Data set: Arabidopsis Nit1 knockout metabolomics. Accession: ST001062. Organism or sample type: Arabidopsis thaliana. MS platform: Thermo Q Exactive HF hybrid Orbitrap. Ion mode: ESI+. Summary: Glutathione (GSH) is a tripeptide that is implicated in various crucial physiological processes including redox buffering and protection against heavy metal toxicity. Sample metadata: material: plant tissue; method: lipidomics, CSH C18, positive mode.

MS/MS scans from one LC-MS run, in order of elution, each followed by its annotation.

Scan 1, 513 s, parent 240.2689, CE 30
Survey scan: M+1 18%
{"peakList": [[240.269, 1000, "precursor"], [83.086, 76, "C6H11+"], [97.101, 51, "C7H13+"], [71.086, 16, "C5H11+"], [111.117, 12, "C8H15+"], [85.101, 12, "C6H13+"]]}
Best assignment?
Composition C16H34N+; not identified further. Confidence 1.00.

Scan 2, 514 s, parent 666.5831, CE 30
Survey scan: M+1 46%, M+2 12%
{"peakList": [[151.076, 1000, "C9H11O2+"], [417.373, 406, "C28H49O2+"], [233.190, 280, "C16H25O+"], [215.180, 206, "C16H23+"], [153.091, 175, "C9H13O2+"], [135.117, 170, "C10H15+"], [383.258, 138, "C25H35O3+"], [149.132, 124, "C11H17+"], [649.557, 115, "C44H73O3+ loss of NH3"], [81.070, 101, "C6H9+"], [121.101, 97, "C9H13+"], [191.107, 96, "C12H15O2+"], [95.086, 94, "C7H11+"], [93.070, 90, "C7H9+"], [175.112, 89, "C12H15O+"], [107.086, 81, "C8H11+"], [189.127, 78, "C13H17O+"], [135.081, 76, "C9H11O+"], [109.101, 67, "C8H13+"], [83.086, 67, "C6H11+"], [177.092, 66, "C11H13O2+"], [133.101, 65, "C10H13+"]]}
What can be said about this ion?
Ion formula probably C44H76NO3+. Confidence 0.84.

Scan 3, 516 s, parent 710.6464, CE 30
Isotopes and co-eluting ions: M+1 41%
{"peakList": [[413.378, 1000, "C29H49O+"], [395.368, 936, "C29H47+"], [159.117, 179, "C12H15+"], [81.070, 138, "C6H9+"], [105.070, 137, "C8H9+"], [95.086, 116, "C7H11+"], [109.101, 106, "C8H13+"], [133.102, 99, "C10H13+"], [145.102, 97, "C11H13+"], [201.164, 96, "C15H21+"], [187.148, 95, "C14H19+"], [213.200, 93], [255.210, 92, "C19H27+"], [213.165, 88, "C16H21+"], [83.086, 84, "C6H11+"], [111.117, 83, "C8H15+"], [85.101, 81, "C6H13+"], [71.086, 75, "C5H11+"], [147.117, 74, "C11H15+"], [173.132, 74, "C13H17+"], [97.101, 73, "C7H13+"], [135.117, 69, "C10H15+"]]}
What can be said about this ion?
Ion C47H84NO3+, likely [M+NH4]+ of C47H80O3; structure open. Class: Steroids and steroid derivatives. Confidence 0.97.

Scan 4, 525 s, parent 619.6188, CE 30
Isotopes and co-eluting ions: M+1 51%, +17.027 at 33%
{"peakList": [[619.619, 1000, "precursor"], [81.070, 769, "C6H9+"], [95.086, 642, "C7H11+"], [109.101, 413, "C8H13+"], [149.133, 404, "C11H17+"], [121.101, 367, "C9H13+"], [163.148, 249, "C12H19+"], [135.117, 233, "C10H15+"], [107.086, 222, "C8H11+"], [123.117, 222, "C9H15+"], [161.133, 221, "C12H17+"], [189.164, 199, "C14H21+"], [97.101, 195, "C7H13+"], [119.086, 180, "C9H11+"], [83.086, 166, "C6H11+"], [93.070, 163, "C7H9+"], [147.117, 154, "C11H15+"], [159.117, 151, "C12H15+"], [111.117, 150, "C8H15+"], [203.180, 137, "C15H23+"], [71.086, 133, "C5H11+"], [133.101, 125, "C10H13+"]]}
Which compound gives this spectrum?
The ion is best explained as C45H79+.

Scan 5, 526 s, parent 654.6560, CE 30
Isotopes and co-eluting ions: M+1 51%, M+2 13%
{"peakList": [[81.070, 1000, "C6H9+"], [95.086, 692, "C7H11+"], [109.101, 579, "C8H13+"], [121.101, 460, "C9H13+"], [149.133, 329, "C11H17+"], [107.086, 278, "C8H11+"], [93.070, 243, "C7H9+"], [135.117, 240, "C10H15+"], [123.117, 229, "C9H15+"], [163.148, 204, "C12H19+"], [97.101, 186, "C7H13+"], [83.086, 185, "C6H11+"], [111.117, 174, "C8H15+"], [119.086, 156, "C9H11+"], [161.133, 149, "C12H17+"], [189.164, 147, "C14H21+"], [71.086, 137, "C5H11+"], [147.117, 131, "C11H15+"], [85.101, 109, "C6H13+"], [79.054, 105, "C6H7+"], [105.070, 97, "C8H9+"], [217.195, 96, "C16H25+"]]}
Identity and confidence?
Ion formula probably C45H84NO+. Confidence 0.76.
Candidates for C45H80O [M+NH4]+, with the chance of each: CC(=CCO)CCC=C(C)CCC=C(C)CCC=C(C)CCC=C(C)CCC=C(C)CCCC(C)CCCC(C)CCCC(C)C: 14%; CCCCCCCCC=CCCCCCCCCCC(C)CCCC(C)C1CCC2C3CC=C4CC(O)CCC4(C)C3CCC12C: 12%; not listed: 74%

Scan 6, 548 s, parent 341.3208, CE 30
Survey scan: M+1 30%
{"peakList": [[341.320, 1000, "precursor"], [81.070, 765, "C6H9+"], [95.086, 421, "C7H11+"], [217.195, 320, "C16H25+"], [109.101, 312, "C8H13+"], [149.133, 309, "C11H17+"], [203.180, 296, "C15H23+"], [121.101, 285, "C9H13+"], [123.117, 269, "C9H15+"], [161.133, 266, "C12H17+"], [189.164, 217, "C14H21+"], [147.117, 217, "C11H15+"], [107.086, 201, "C8H11+"], [135.117, 171, "C10H15+"], [163.149, 164, "C12H19+"], [119.086, 161, "C9H11+"], [137.132, 140, "C10H17+"], [93.070, 126, "C7H9+"], [105.070, 116, "C8H9+"], [175.148, 114, "C13H19+"], [83.086, 109, "C6H11+"], [177.164, 108, "C13H21+"]]}
Identity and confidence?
Composition C25H41+; not identified further. Confidence 1.00.

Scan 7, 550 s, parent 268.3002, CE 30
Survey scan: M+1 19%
{"peakList": [[268.300, 1000, "precursor"], [83.086, 63, "C6H11+"], [97.101, 35, "C7H13+"], [71.086, 17, "C5H11+"], [85.101, 10, "C6H13+"], [80.948, 7], [111.117, 5, "C8H15+"]]}
Which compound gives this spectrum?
Composition C18H38N+; not identified further. Confidence 1.00.

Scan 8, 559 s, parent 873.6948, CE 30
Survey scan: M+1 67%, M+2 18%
{"peakList": [[873.696, 1000, "precursor"], [595.470, 84, "C37H64NaO4+"], [617.452, 46], [573.487, 40, "C35H66NaO4+"], [97.073, 35], [81.070, 27, "C6H9+"], [93.070, 22, "C7H9+"], [95.085, 21, "C7H11+"], [79.054, 19, "C6H7+"], [121.101, 18, "C9H13+"], [97.081, 13], [107.086, 7, "C8H11+"], [135.117, 7, "C10H15+"], [301.216, 7, "C20H29O2+"], [109.101, 6, "C8H13+"], [71.086, 6, "C5H11+"], [83.086, 6, "C6H11+"]]}
Best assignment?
Ion C55H94NaO6+, likely [M+Na]+ of C55H94O6; structure open. Class: Glycerolipids. Confidence 0.97.

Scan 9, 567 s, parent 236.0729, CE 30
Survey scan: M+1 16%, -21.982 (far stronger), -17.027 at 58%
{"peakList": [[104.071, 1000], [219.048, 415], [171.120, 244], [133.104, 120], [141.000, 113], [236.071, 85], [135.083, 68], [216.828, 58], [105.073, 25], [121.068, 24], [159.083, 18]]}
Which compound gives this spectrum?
Unassigned.

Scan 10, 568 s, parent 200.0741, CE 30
{"peakList": [[200.074, 1000, "precursor"], [182.064, 387, "C9H12NOS+ loss of H2O"], [141.001, 228, "C6H5O2S+ loss of C3H9N"], [158.027, 104, "C6H8NO2S+ loss of C3H6"], [95.049, 67, "C6H7O+"], [105.045, 42], [107.073, 22], [135.880, 11], [106.066, 11], [185.053, 10], [172.097, 9]]}
Which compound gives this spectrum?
Ion formula probably C9H14NO2S+. Confidence 0.60.

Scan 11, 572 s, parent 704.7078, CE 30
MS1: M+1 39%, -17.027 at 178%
{"peakList": [[81.070, 1000, "C6H9+"], [95.086, 722, "C7H11+"], [109.101, 611, "C8H13+"], [121.101, 541, "C9H13+"], [149.133, 438, "C11H17+"], [107.086, 354, "C8H11+"], [93.070, 297, "C7H9+"], [123.117, 249, "C9H15+"], [97.101, 239, "C7H13+"], [135.117, 239, "C10H15+"], [163.148, 219, "C12H19+"], [83.086, 211, "C6H11+"], [111.117, 203, "C8H15+"], [71.086, 192, "C5H11+"], [119.086, 181, "C9H11+"], [161.133, 168, "C12H17+"], [189.164, 148, "C14H21+"], [85.101, 141, "C6H13+"], [79.054, 136, "C6H7+"], [147.117, 127, "C11H15+"], [105.070, 123, "C8H9+"], [137.133, 97, "C10H17+"]]}
Which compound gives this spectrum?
Ion C50H90N+; neutral C50H86, RDBE 8; structure open.

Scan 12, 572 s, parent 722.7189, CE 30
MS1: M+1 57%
{"peakList": [[81.070, 1000, "C6H9+"], [95.086, 785, "C7H11+"], [109.101, 555, "C8H13+"], [121.101, 502, "C9H13+"], [149.133, 384, "C11H17+"], [107.086, 334, "C8H11+"], [93.070, 276, "C7H9+"], [135.117, 272, "C10H15+"], [123.117, 227, "C9H15+"], [163.148, 198, "C12H19+"], [97.101, 197, "C7H13+"], [161.133, 197, "C12H17+"], [83.086, 190, "C6H11+"], [119.086, 166, "C9H11+"], [111.117, 146, "C8H15+"], [71.086, 142, "C5H11+"], [147.117, 141, "C11H15+"], [189.164, 137, "C14H21+"], [105.070, 119, "C8H9+"], [79.054, 119, "C6H7+"], [85.101, 111, "C6H13+"], [203.180, 107, "C15H23+"]]}
What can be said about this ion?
Formula only (level 4): C50H88O, [M+NH4]+.

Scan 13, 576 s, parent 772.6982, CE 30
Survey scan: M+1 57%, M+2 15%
{"peakList": [[81.070, 1000, "C6H9+"], [95.086, 627, "C7H11+"], [109.101, 575, "C8H13+"], [121.101, 354, "C9H13+"], [123.117, 329, "C9H15+"], [107.086, 287, "C8H11+"], [149.133, 280, "C11H17+"], [135.117, 221, "C10H15+"], [147.117, 217, "C11H15+"], [137.133, 201, "C10H17+"], [161.132, 184, "C12H17+"], [175.148, 175, "C13H19+"], [217.196, 95, "C16H25+"], [203.180, 95, "C15H23+"], [259.243, 94, "C19H31+"], [93.070, 94, "C7H9+"], [201.164, 93, "C15H21+"], [133.102, 89, "C10H13+"], [79.054, 81, "C6H7+"], [119.086, 80, "C9H11+"], [177.164, 79, "C13H21+"], [257.229, 76]]}
What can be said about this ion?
Ion C53H90NO2+, likely [M+NH4]+ of C53H86O2; structure open. Confidence 0.92.

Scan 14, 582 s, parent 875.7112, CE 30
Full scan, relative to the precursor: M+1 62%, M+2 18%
{"peakList": [[875.710, 1000, "precursor"], [597.486, 53, "C37H66NaO4+"], [619.470, 46, "C39H64NaO4+"], [95.086, 28, "C7H11+"], [595.469, 28, "C37H64NaO4+"], [575.505, 26, "C37H67O4+"], [81.070, 26, "C6H9+"], [573.488, 21, "C37H65O4+"], [109.101, 15, "C8H13+"], [93.070, 14, "C7H9+"], [121.101, 11, "C9H13+"], [218.915, 11], [79.054, 10, "C6H7+"], [107.086, 9, "C8H11+"], [83.086, 9, "C6H11+"], [71.086, 8, "C5H11+"], [123.117, 6, "C9H15+"], [119.086, 6, "C9H11+"], [218.942, 6], [135.117, 5, "C10H15+"], [85.101, 5, "C6H13+"], [133.101, 5, "C10H13+"]]}
What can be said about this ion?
Ion C55H96NaO6+, likely [M+Na]+ of C55H96O6; structure open. Class: Glycerolipids. Confidence 0.98.

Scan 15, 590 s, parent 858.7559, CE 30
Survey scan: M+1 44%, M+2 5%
{"peakList": [[858.755, 1000, "precursor"], [561.488, 191, "C36H65O4+"], [599.505, 111, "C39H67O4+"], [95.086, 71, "C7H11+"], [81.070, 70, "C6H9+"], [109.101, 36, "C8H13+"], [585.488, 30, "C38H65O4+"], [83.086, 17, "C6H11+"], [85.101, 17, "C6H13+"], [71.085, 12, "C5H11+"], [123.117, 11, "C9H15+"], [93.070, 11, "C7H9+"], [575.500, 10], [563.504, 9, "C36H67O4+"], [79.054, 8], [107.086, 7], [137.133, 7], [299.261, 7], [121.101, 7], [559.473, 7], [119.086, 7], [337.276, 6]]}
What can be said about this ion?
Lipid: TG 51:4 (C54H96O6, [M+NH4]+).

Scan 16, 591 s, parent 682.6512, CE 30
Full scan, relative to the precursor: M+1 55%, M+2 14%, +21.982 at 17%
{"peakList": [[81.070, 1000, "C6H9+"], [95.086, 881, "C7H11+"], [109.101, 661, "C8H13+"], [107.086, 490, "C8H11+"], [121.101, 443, "C9H13+"], [149.133, 440, "C11H17+"], [135.117, 379, "C10H15+"], [123.117, 354, "C9H15+"], [177.164, 307, "C13H21+"], [163.148, 277, "C12H19+"], [93.070, 273, "C7H9+"], [137.133, 232, "C10H17+"], [161.133, 215, "C12H17+"], [147.117, 209, "C11H15+"], [175.148, 195, "C13H19+"], [409.384, 192, "C30H49+"], [119.086, 180, "C9H11+"], [133.101, 171, "C10H13+"], [203.179, 167, "C15H23+"], [79.054, 159, "C6H7+"], [189.164, 159, "C14H21+"], [83.086, 156, "C6H11+"]]}
What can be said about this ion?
Ion C46H84NO2+, likely [M+NH4]+ of C46H80O2; structure open. Confidence 0.81.

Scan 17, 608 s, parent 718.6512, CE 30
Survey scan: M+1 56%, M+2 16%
{"peakList": [[109.101, 1000, "C8H13+"], [95.086, 941, "C7H11+"], [423.399, 827, "C31H51+"], [149.133, 739, "C11H17+"], [203.180, 681, "C15H23+"], [81.070, 661, "C6H9+"], [123.117, 632, "C9H15+"], [163.148, 578, "C12H19+"], [135.117, 515, "C10H15+"], [121.101, 463, "C9H13+"], [107.086, 451, "C8H11+"], [177.164, 410, "C13H21+"], [219.211, 336, "C16H27+"], [147.117, 327, "C11H15+"], [217.196, 319, "C16H25+"], [175.148, 286, "C13H19+"], [189.164, 277, "C14H21+"], [137.133, 260, "C10H17+"], [191.180, 243, "C14H23+"], [161.133, 235, "C12H17+"], [205.196, 234, "C15H25+"], [97.101, 233, "C7H13+"]]}
Which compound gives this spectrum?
Ion C49H84NO2+, likely [M+NH4]+ of C49H80O2; structure open. Confidence 0.96.
Candidates for C49H80O2 [M+NH4]+, with the chance of each: C=C(CCC(C)C1CCC2(C)C3CCC4C(C)(C)C(OC(=O)CCCCCCCC=CCC=CCC=CCC)CCC45CC35CCC12C)C(C)C (in silico): 18%; CCC=CCC=CCC=CCCCCCCCC(=O)OC1CCC2(C)C3=C(CCC2C1C)C1(C)CCC(C(C)CCC(CC)=C(C)C)C1(C)CC3: 3%; not listed: 79%

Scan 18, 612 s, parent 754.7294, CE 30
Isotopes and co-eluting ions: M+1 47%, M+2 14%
{"peakList": [[397.368, 1000, "C25H49O3+"], [719.692, 458, "C47H91O4+ loss of H2O + NH3"], [71.086, 157, "C5H11+"], [85.101, 136, "C6H13+"], [95.086, 129, "C7H11+"], [81.070, 96, "C6H9+"], [97.101, 69, "C7H13+"], [109.101, 69, "C8H13+"], [83.086, 61, "C6H11+"], [123.117, 37], [111.117, 34], [341.343, 21], [369.335, 21], [425.399, 18], [137.133, 17], [323.330, 16], [79.962, 14], [125.133, 12], [99.116, 11]]}
What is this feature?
Fragments are those of a diacylglycerol. Mass fits DG 22:0_22:0, C47H92O5, as [M+NH4]+.

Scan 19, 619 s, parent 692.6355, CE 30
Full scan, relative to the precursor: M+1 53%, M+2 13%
{"peakList": [[397.383, 1000, "C29H49+"], [147.117, 220, "C11H15+"], [161.133, 197, "C12H17+"], [135.117, 158, "C10H15+"], [95.086, 120, "C7H11+"], [109.101, 113, "C8H13+"], [175.148, 113, "C13H19+"], [149.133, 96, "C11H17+"], [81.070, 96, "C6H9+"], [189.164, 67, "C14H21+"], [121.101, 64, "C9H13+"], [85.101, 62, "C6H13+"], [215.180, 61, "C16H23+"], [203.180, 60, "C15H23+"], [243.211, 58, "C18H27+"], [257.228, 53, "C19H29+"], [133.101, 53, "C10H13+"], [83.086, 53, "C6H11+"], [123.117, 52, "C9H15+"], [229.195, 51, "C17H25+"], [97.101, 51, "C7H13+"], [71.086, 48, "C5H11+"]]}
What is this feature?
Ion C47H82NO2+, likely [M+NH4]+ of C47H78O2; structure open. Class: Steroids and steroid derivatives. Confidence 0.99.
Candidates for C47H78O2 [M+NH4]+, with the chance of each: CCCCCC=CCC=CCC=CCCCCC(=O)OC1CCC2(C)C(=CCC3C2CCC2(C)C(C(C)CCC(CC)C(C)C)CCC32)C1: 48%; not listed: 52%

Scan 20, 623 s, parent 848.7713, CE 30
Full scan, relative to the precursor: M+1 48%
{"peakList": [[575.504, 1000, "C37H67O4+"], [551.504, 379, "C35H67O4+"], [95.086, 161, "C7H11+"], [184.074, 152], [81.070, 141, "C6H9+"], [109.101, 81, "C8H13+"], [71.086, 70, "C5H11+"], [239.237, 67, "C16H31O+"], [83.086, 66, "C6H11+"], [85.101, 63, "C6H13+"], [263.237, 52, "C18H31O+"], [123.117, 49, "C9H15+"], [97.101, 46, "C7H13+"], [313.275, 31], [549.484, 25], [121.101, 22], [577.518, 21], [137.133, 19], [135.117, 19], [79.054, 17], [93.070, 16], [245.227, 16]]}
Identity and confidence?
triacylglycerol; TG 50:2; C53H98O6; [M+NH4]+.

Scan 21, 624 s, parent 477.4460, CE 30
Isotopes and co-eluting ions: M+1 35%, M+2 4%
{"peakList": [[477.446, 1000, "precursor"], [109.101, 397, "C8H13+"], [81.070, 383, "C6H9+"], [95.086, 309, "C7H11+"], [123.117, 215, "C9H15+"], [149.133, 184, "C11H17+"], [135.117, 171, "C10H15+"], [121.101, 167, "C9H13+"], [137.133, 162, "C10H17+"], [107.086, 149, "C8H11+"], [161.133, 117, "C12H17+"], [163.149, 116, "C12H19+"], [215.179, 106, "C16H23+"], [203.180, 106, "C15H23+"], [257.227, 101, "C19H29+"], [175.149, 99, "C13H19+"], [201.164, 91, "C15H21+"], [217.195, 88, "C16H25+"], [191.179, 84, "C14H23+"], [177.164, 80, "C13H21+"], [189.164, 79, "C14H21+"], [271.242, 79, "C20H31+"]]}
What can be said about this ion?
Level 4: C35H57+.

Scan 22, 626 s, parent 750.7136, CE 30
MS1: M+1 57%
{"peakList": [[81.070, 1000, "C6H9+"], [88.112, 926], [109.101, 673, "C8H13+"], [95.086, 652, "C7H11+"], [135.117, 334, "C10H15+"], [123.117, 330, "C9H15+"], [121.101, 305, "C9H13+"], [149.133, 281, "C11H17+"], [107.086, 266, "C8H11+"], [137.133, 239, "C10H17+"], [133.102, 202, "C10H13+"], [119.086, 189, "C9H11+"], [161.133, 177, "C12H17+"], [219.227, 118], [163.149, 116, "C12H19+"], [93.070, 113, "C7H9+"], [203.180, 104, "C15H23+"], [159.117, 100, "C12H15+"], [147.118, 95, "C11H15+"], [189.163, 95, "C14H21+"], [83.086, 92, "C6H11+"], [79.054, 82, "C6H7+"]]}
Which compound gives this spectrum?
Composition C51H92NO2+; not identified further. Class: Prenol lipids. Confidence 0.92.

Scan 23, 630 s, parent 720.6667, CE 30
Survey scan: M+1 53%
{"peakList": [[95.086, 1000, "C7H11+"], [109.101, 997, "C8H13+"], [423.399, 787, "C31H51+"], [123.117, 749, "C9H15+"], [149.133, 703, "C11H17+"], [203.180, 686, "C15H23+"], [81.070, 626, "C6H9+"], [163.148, 587, "C12H19+"], [135.117, 535, "C10H15+"], [121.101, 479, "C9H13+"], [107.086, 454, "C8H11+"], [177.164, 396, "C13H21+"], [219.211, 350, "C16H27+"], [147.117, 313, "C11H15+"], [217.195, 286, "C16H25+"], [137.133, 285, "C10H17+"], [175.149, 260, "C13H19+"], [191.179, 241, "C14H23+"], [133.101, 240, "C10H13+"], [189.164, 240, "C14H21+"], [205.195, 226, "C15H25+"], [161.133, 218, "C12H17+"]]}
Best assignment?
Ion C49H86NO2+, likely [M+NH4]+ of C49H82O2; structure open. Confidence 0.97.

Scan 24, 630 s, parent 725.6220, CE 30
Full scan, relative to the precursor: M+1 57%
{"peakList": [[725.621, 1000, "precursor"], [303.230, 167, "C18H32NaO2+"], [95.086, 18, "C7H11+"], [109.101, 17, "C8H13+"], [149.133, 14, "C11H17+"], [81.070, 13, "C6H9+"], [107.086, 11, "C8H11+"], [163.148, 11, "C12H19+"], [123.116, 10, "C9H15+"], [121.101, 9, "C9H13+"], [135.117, 9, "C10H15+"], [203.180, 7, "C15H23+"], [147.117, 7, "C11H15+"], [93.070, 6], [177.164, 6], [119.086, 5], [161.132, 5]]}
Identity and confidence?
Ion C49H82NaO2+, likely [M+Na]+ of C49H82O2; structure open. Class: Steroids and steroid derivatives. Confidence 0.95.

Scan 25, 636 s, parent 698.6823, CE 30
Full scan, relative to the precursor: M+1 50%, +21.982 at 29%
{"peakList": [[81.070, 1000, "C6H9+"], [95.086, 746, "C7H11+"], [109.101, 622, "C8H13+"], [121.101, 572, "C9H13+"], [107.086, 541, "C8H11+"], [149.132, 404, "C11H17+"], [135.117, 386, "C10H15+"], [123.117, 355, "C9H15+"], [93.070, 318, "C7H9+"], [119.086, 286, "C9H11+"], [161.133, 213, "C12H17+"], [137.133, 209, "C10H17+"], [147.117, 193, "C11H15+"], [83.086, 187, "C6H11+"], [163.148, 174, "C12H19+"], [133.102, 163, "C10H13+"], [203.180, 163, "C15H23+"], [175.149, 159, "C13H19+"], [105.070, 157, "C8H9+"], [217.196, 157], [341.323, 154], [79.054, 152, "C6H7+"]]}
What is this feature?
Ion C47H88NO2+, likely [M+NH4]+ of C47H84O2; structure open. Confidence 0.85.
